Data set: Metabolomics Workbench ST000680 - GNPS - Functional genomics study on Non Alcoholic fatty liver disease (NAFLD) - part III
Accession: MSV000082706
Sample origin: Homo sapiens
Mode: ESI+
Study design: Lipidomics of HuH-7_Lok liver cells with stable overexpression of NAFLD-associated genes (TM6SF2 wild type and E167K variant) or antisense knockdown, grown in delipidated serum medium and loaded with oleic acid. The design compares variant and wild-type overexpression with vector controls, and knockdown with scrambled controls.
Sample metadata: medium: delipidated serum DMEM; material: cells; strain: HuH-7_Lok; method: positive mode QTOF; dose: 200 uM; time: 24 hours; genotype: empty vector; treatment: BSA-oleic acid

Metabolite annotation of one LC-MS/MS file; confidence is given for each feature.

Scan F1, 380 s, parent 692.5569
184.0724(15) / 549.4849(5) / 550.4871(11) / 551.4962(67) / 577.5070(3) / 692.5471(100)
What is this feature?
No annotation.

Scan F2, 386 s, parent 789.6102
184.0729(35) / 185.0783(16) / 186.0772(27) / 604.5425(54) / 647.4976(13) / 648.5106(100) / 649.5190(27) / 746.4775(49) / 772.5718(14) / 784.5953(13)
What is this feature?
No annotation.

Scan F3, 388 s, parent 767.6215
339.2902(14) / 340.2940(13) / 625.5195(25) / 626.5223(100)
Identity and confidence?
Unassigned.
